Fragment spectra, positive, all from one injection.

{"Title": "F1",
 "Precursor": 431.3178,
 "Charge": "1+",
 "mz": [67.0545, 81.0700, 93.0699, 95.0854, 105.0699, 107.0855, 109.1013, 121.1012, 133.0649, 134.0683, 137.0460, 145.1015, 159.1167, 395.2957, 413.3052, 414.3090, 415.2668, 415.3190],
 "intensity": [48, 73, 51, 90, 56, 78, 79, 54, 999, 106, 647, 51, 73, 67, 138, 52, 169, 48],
 "label": ["C5H7+", "C6H9+", "C7H9+", "C7H11+", "C8H9+", "C8H11+", "C8H13+", "C9H13+", "C9H9O+", "", "", "C11H13+", "C12H15+", "C27H39O2+ (loss of 2 H2O)", "C27H41O3+ (loss of H2O)", "", "", ""]}
Result: Ion formula C27H43O4+; adduct and structure open. Confidence 0.99. Retention 279 s.

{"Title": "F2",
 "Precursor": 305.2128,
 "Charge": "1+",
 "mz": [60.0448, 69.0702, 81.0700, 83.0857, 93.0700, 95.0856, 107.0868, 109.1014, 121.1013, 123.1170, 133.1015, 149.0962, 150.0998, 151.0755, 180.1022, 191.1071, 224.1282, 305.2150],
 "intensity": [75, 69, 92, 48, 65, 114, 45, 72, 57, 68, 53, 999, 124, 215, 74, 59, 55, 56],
 "label": ["", "C5H9+", "C6H9+", "C6H11+", "C7H9+", "C7H11+", "", "C8H13+ (loss of C11H16O3)", "C9H13+ (loss of C10H16O3)", "C9H15+ (loss of C10H14O3)", "C10H13+ (loss of C9H16O3)", "C10H13O+ (loss of C9H16O2)", "", "C9H11O2+ (loss of C10H18O)", "", "C12H15O2+ (loss of C7H14O)", "", ""]}
Result: Tentative composition C19H29O3+. Confidence 0.78. Retention 280 s.

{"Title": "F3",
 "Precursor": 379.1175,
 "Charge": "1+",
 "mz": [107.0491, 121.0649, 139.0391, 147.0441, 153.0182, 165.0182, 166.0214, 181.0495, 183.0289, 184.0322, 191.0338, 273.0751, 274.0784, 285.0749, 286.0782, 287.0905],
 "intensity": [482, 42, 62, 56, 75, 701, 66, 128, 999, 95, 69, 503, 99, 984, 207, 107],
 "label": ["C7H7O+", "C8H9O+", "C7H7O3+", "C9H7O2+", "C7H5O4+", "C8H5O4+", "", "C9H9O4+ (loss of C13H10O2)", "C8H7O5+ (loss of C14H12O)", "", "C10H7O4+ (loss of C12H12O2)", "C15H13O5+ (loss of C7H6O)", "", "C16H13O5+ (loss of C6H6O)", "", "C16H15O5+ (loss of C6H4O)"]}
Result: Likely formula C22H18O6 ([M+H]+, ion C22H19O6+). Likely class: Diarylheptanoids. Confidence 1.00. Retention 278 s.
Structure candidates for C22H18O6 [M+H]+, most likely first: Phelligrin A, O=C1CC(c2ccc(O)cc2)Oc2cc(O)c(Cc3ccccc3O)c(O)c21: 13%; O=C1CC(c2ccc(O)cc2)Oc2c(Cc3ccccc3O)c(O)cc(O)c21 (in silico): 4%; none of these: 83%

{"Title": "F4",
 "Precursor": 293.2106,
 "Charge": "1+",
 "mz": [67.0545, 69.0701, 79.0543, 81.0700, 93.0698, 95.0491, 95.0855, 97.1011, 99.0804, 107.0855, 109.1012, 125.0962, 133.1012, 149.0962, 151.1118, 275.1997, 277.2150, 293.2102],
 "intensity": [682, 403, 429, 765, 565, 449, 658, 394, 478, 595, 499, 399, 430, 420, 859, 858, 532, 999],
 "label": ["C5H7+", "C5H9+", "C6H7+", "C6H9+", "C7H9+", "C6H7O+ (loss of C12H22O2)", "C7H11+ (loss of C11H18O3)", "C7H13+ (loss of C11H16O3)", "C6H11O+ (loss of C12H18O2)", "C8H11+ (loss of C10H18O3)", "C8H13+ (loss of C10H16O3)", "C8H13O+ (loss of C10H16O2)", "C10H13+ (loss of C8H16O3)", "C10H13O+ (loss of C8H16O2)", "C10H15O+ (loss of C8H14O2)", "C18H27O2+ (loss of H2O)", "", "precursor"]}
Result: Ion formula C18H29O3+; adduct and structure open. Likely class: Fatty Acyls. Confidence 1.00. Retention 277 s.

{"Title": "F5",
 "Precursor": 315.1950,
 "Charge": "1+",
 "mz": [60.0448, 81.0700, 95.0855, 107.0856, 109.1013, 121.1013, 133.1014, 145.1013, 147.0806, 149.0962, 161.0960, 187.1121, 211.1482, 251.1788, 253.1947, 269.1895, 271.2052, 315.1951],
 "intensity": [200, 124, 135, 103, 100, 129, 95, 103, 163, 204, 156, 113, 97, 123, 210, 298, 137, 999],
 "label": ["", "C6H9+", "C7H11+", "C8H11+", "C8H13+", "C9H13+ (loss of C11H14O3)", "C10H13+ (loss of C10H14O3)", "C11H13+ (loss of C9H14O3)", "C10H11O+ (loss of C10H16O2)", "C10H13O+ (loss of C10H14O2)", "C11H13O+ (loss of C9H14O2)", "C13H15O+ (loss of C7H12O2)", "C16H19+ (loss of C4H8O3)", "C19H23+ (loss of CH2O2 + H2O)", "C19H25+ (loss of CH2O3)", "C19H25O+ (loss of CH2O2)", "C19H27O+ (loss of CO2)", "precursor"]}
Result: Ion formula C20H27O3+; adduct and structure open. Confidence 0.99. Retention 270 s.

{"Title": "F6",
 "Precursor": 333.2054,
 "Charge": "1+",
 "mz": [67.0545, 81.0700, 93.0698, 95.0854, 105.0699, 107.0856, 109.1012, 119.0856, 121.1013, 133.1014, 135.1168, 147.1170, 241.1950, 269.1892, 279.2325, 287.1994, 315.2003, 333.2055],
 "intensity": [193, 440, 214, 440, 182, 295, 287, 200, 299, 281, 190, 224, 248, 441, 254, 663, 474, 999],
 "label": ["C5H7+", "C6H9+", "C7H9+", "C7H11+", "C8H9+", "C8H11+", "C8H13+", "C9H11+", "C9H13+", "C10H13+", "C10H15+ (loss of C10H14O4)", "C11H15+ (loss of C9H14O4)", "C18H25+ (loss of C2H4O4)", "C19H25O+ (loss of CH2O2 + H2O)", "", "C19H27O2+ (loss of CH2O2)", "", "precursor"]}
Result: Likely formula C20H28O4 ([M+H]+, ion C20H29O4+). Confidence 0.92. Retention 270 s.

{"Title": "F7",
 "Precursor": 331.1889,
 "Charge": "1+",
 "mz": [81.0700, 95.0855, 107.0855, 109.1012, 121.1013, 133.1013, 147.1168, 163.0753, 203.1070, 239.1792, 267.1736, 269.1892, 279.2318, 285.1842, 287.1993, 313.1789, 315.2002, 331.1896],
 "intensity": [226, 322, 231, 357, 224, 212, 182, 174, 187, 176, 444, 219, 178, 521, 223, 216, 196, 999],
 "label": ["C6H9+", "C7H11+", "C8H11+", "C8H13+", "C9H13+", "C10H13+ (loss of C10H14O4)", "C11H15+ (loss of C9H12O4)", "C10H11O2+ (loss of C10H16O2)", "C13H15O2+ (loss of C7H12O2)", "C18H23+ (loss of C2H4O4)", "C19H23O+ (loss of CH2O2 + H2O)", "C19H25O+ (loss of CH2O3)", "", "C19H25O2+ (loss of CH2O2)", "C19H27O2+ (loss of CO2)", "C20H25O3+ (loss of H2O)", "", "precursor"]}
Result: Ion formula C20H27O4+; adduct and structure open. Confidence 0.99. Retention 273 s.

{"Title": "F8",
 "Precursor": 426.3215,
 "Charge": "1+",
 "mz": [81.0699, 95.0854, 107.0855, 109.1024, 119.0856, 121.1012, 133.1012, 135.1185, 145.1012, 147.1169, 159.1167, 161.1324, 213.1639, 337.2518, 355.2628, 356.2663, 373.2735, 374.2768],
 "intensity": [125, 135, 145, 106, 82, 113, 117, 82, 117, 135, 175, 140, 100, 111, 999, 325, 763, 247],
 "label": ["C6H9+", "C7H11+", "C8H11+", "", "C9H11+", "C9H13+", "C10H13+", "", "C11H13+", "C11H15+", "C12H15+", "C12H17+", "C16H21+", "C24H33O+ (loss of H11NO4)", "C24H35O2+ (loss of H9NO3)", "", "C24H37O3+ (loss of 2 H2O + NH3)", ""]}
Result: [M+NH4]+ of C24H40O5: cholic acid, CC(CCC(=O)O)C1CCC2C3C(O)CC4CC(O)CCC4(C)C3CC(O)C12C, or an isomer much like it. Likely class: Steroids and steroid derivatives. Confidence 0.97. Retention 274 s.
Structure candidates for C24H40O5 [M+NH4]+, most likely first: cholic acid, CC(CCC(=O)O)C1CCC2C3C(O)CC4CC(O)CCC4(C)C3CC(O)C12C: 44%; Muricholic acid, CC(CCC(=O)O)C1CCC2C3C(O)C(O)C4CC(O)CCC4(C)C3CCC12C: 10%; CC(CCC(=O)O)C1C(O)CC2C3C(O)CC4CCCCC4(C)C3CC(O)C21C: 7%; CC(CCC(=O)O)C1CC(O)C2C3CCC4CC(O)CCC4(C)C3C(O)CC12C: 5%; 1,3,12-Trihydroxycholan-24-oic acid, CC(CCC(=O)O)C1CCC2C3CCC4CC(O)CC(O)C4(C)C3CC(O)C12C: 4%; none of these: 30%

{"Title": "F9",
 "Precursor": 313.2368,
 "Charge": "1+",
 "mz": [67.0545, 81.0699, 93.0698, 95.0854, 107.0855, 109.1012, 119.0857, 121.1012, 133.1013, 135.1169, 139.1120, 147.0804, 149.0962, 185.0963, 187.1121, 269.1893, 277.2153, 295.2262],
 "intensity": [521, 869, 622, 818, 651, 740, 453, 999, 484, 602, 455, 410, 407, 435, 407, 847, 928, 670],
 "label": ["C5H7+", "C6H9+", "C7H9+", "C7H11+", "C8H11+", "C8H13+", "C9H11+ (loss of C9H22O4)", "C9H13+ (loss of C9H20O4)", "C10H13+ (loss of C8H20O4)", "C10H15+ (loss of C8H18O4)", "C9H15O+ (loss of C9H18O3)", "", "C10H13O+ (loss of C8H20O3)", "", "", "", "C18H29O2+ (loss of 2 H2O)", "C18H31O3+ (loss of H2O)"]}
Result: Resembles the [M+H-H2O]+ spectrum of FA 18:2;O3 (m/z 311.2217); the precursor differs by +H2. That gives C18H33O4+. The link is tentative. Retention 270 s.

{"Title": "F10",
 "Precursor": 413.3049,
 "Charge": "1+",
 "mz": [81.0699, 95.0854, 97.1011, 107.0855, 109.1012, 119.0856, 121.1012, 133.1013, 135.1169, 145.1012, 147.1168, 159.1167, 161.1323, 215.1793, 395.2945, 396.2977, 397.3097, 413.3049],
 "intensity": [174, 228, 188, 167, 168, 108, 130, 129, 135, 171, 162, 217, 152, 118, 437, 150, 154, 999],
 "label": ["C6H9+", "C7H11+", "C7H13+", "C8H11+", "C8H13+", "C9H11+", "C9H13+", "C10H13+", "C10H15+", "C11H13+", "C11H15+", "C12H15+", "C12H17+", "C16H23+ (loss of C11H18O3)", "C27H39O2+ (loss of H2O)", "", "", "precursor"]}
Result: Ion formula C27H41O3+; adduct and structure open. Likely class: Steroids and steroid derivatives. Confidence 1.00. Retention 269 s.

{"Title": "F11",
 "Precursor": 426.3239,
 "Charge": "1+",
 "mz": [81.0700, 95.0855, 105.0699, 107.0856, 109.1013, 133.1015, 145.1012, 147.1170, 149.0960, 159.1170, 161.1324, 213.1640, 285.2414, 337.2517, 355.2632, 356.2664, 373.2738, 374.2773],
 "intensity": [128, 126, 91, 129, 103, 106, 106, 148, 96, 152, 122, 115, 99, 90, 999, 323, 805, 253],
 "label": ["C6H9+", "C7H11+", "C8H9+", "C8H11+", "C8H13+", "C10H13+", "C11H13+", "C11H15+", "C10H13O+", "C12H15+", "C12H17+", "C16H21+", "C17H33O3+ (loss of C7H11NO2)", "C24H33O+ (loss of H11NO4)", "C24H35O2+ (loss of H9NO3)", "", "C24H37O3+ (loss of 2 H2O + NH3)", ""]}
Result: [M+NH4]+ of C24H40O5: cholic acid, CC(CCC(=O)O)C1CCC2C3C(O)CC4CC(O)CCC4(C)C3CC(O)C12C, or an isomer much like it. Likely class: Steroids and steroid derivatives. Confidence 0.97. Retention 285 s.
Structure candidates for C24H40O5 [M+NH4]+, most likely first: cholic acid, CC(CCC(=O)O)C1CCC2C3C(O)CC4CC(O)CCC4(C)C3CC(O)C12C: 44%; Muricholic acid, CC(CCC(=O)O)C1CCC2C3C(O)C(O)C4CC(O)CCC4(C)C3CCC12C: 10%; CC(CCC(=O)O)C1C(O)CC2C3C(O)CC4CCCCC4(C)C3CC(O)C21C: 7%; CC(CCC(=O)O)C1CC(O)C2C3CCC4CC(O)CCC4(C)C3C(O)CC12C: 5%; 1,3,12-Trihydroxycholan-24-oic acid, CC(CCC(=O)O)C1CCC2C3CCC4CC(O)CC(O)C4(C)C3CC(O)C12C: 4%; none of these: 30%

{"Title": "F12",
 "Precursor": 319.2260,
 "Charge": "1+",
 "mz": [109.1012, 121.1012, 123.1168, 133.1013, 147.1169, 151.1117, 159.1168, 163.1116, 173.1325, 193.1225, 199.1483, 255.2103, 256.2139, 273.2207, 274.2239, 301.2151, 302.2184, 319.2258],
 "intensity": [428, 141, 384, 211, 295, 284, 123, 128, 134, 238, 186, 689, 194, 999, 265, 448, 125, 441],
 "label": ["C8H13+", "C9H13+ (loss of C11H18O3)", "C9H15+ (loss of C11H16O3)", "C10H13+ (loss of C10H18O3)", "C11H15+ (loss of C9H16O3)", "C10H15O+ (loss of C10H16O2)", "C12H15+ (loss of C8H16O3)", "C11H15O+ (loss of C9H16O2)", "C13H17+ (loss of C7H14O3)", "C12H17O2+ (loss of C8H14O)", "C15H19+ (loss of C5H12O3)", "C19H27+ (loss of CH2O2 + H2O)", "", "C19H29O+ (loss of CH2O2)", "", "C20H29O2+ (loss of H2O)", "", "precursor"]}
Result: Ion formula C20H31O3+; adduct and structure open. Confidence 1.00. Retention 268 s.

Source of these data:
Organism: Mus musculus
Instrument: Q-Exactive
Preparation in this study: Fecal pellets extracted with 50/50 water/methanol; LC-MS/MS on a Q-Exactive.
This injection: medium: high-fat diet; dose: 8 weeks; material: feces; setting: In chamber; extract: 50/50 water/methanol; latitude and longitude as deposited: 32.84 N, 117.26 W; cage: 2; time: collection 13; genotype: LDLR knockout; treatment: intermittent hypoxia (IHH)
Dataset: Mouse Fecal Metabolites
Keywords: Mouse, Fecal, Feces
MassIVE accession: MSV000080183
